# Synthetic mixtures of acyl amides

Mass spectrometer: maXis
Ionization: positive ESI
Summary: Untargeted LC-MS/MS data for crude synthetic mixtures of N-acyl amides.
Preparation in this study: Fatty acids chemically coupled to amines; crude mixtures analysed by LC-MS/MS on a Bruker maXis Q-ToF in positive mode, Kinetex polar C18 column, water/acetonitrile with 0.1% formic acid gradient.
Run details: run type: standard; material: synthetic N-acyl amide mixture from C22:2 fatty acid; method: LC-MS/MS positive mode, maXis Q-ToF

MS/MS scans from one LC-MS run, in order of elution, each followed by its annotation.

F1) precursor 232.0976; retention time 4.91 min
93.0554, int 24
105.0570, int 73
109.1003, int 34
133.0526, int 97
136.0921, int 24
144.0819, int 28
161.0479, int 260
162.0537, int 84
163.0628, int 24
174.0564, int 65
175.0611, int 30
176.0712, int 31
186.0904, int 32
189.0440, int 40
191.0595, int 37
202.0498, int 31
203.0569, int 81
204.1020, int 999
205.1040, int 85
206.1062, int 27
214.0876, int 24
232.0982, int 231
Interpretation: Composition C13H14NO3+; not identified further. Confidence 0.92.
Assigned peaks: 232.0982 C13H14NO3+ (precursor); 204.1020 C12H14NO2+; 161.0479 C9H7NO2+•

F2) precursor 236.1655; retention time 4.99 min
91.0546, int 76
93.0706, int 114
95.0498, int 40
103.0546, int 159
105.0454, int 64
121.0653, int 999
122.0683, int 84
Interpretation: Composition C14H22NO2+; not identified further. Confidence 1.00.
Assigned peaks: 121.0653 C8H9O+; 103.0546 C8H7+; 95.0498 C6H7O+; 93.0706 C7H9+; 91.0546 C7H7+

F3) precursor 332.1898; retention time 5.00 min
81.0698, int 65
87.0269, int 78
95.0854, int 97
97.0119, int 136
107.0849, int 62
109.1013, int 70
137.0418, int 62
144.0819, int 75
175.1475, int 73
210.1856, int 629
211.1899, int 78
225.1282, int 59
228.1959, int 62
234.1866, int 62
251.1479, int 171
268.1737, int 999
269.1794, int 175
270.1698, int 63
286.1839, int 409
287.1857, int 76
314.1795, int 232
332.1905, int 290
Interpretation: Formula C16H29NO4S ([M+H]+), rings plus double bonds: 3. No structure assigned.
Assigned peaks: 332.1905 C16H30NO4S+ (precursor); 314.1795 C16H28NO3S+; 286.1839 C15H28NO2S+; 270.1698 C14H24NO4+; 268.1737 C15H26NOS+; 251.1479 C15H23OS+; 234.1866 C15H24NO+; 228.1959 C13H26NO2+; 210.1856 C13H24NO+; 175.1475 C13H19+; 137.0418 C8H9S+; 109.1013 C8H13+; 107.0849 C8H11+; 95.0854 C7H11+; 87.0269 C4H7S+; 81.0698 C6H9+

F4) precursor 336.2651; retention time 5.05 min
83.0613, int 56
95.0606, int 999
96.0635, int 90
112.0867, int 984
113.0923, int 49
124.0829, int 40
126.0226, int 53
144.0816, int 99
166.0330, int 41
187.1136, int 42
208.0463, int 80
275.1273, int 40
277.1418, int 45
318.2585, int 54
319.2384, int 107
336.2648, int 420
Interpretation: Likely formula C19H33N3O2 ([M+H]+, ion C19H34N3O2+). Likely class: Fatty Acyls. Confidence 0.93.
Assigned peaks: 336.2648 C19H34N3O2+ (precursor); 319.2384 C19H31N2O2+; 112.0867 C5H10N3+; 95.0606 C5H7N2+; 83.0613 C4H7N2+

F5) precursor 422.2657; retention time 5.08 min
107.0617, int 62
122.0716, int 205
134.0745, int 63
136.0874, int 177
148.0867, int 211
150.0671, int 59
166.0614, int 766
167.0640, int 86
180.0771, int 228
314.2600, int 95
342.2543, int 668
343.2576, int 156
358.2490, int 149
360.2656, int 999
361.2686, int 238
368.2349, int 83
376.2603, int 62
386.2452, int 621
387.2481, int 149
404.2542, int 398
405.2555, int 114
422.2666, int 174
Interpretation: Likely formula C22H35N3O5 ([M+H]+, ion C22H36N3O5+). Confidence 0.76.
Assigned peaks: 422.2666 C22H36N3O5+ (precursor); 404.2542 C22H34N3O4+; 386.2452 C22H32N3O3+; 376.2603 C21H34N3O3+; 368.2349 C22H30N3O2+; 360.2656 C21H34N3O2+; 358.2490 C21H32N3O2+; 342.2543 C21H32N3O+; 314.2600 C20H32N3+; 180.0771 C8H10N3O2+; 166.0614 C7H8N3O2+; 150.0671 C7H8N3O+; 148.0867 C8H10N3+; 136.0874 C7H10N3+; 122.0716 C6H8N3+
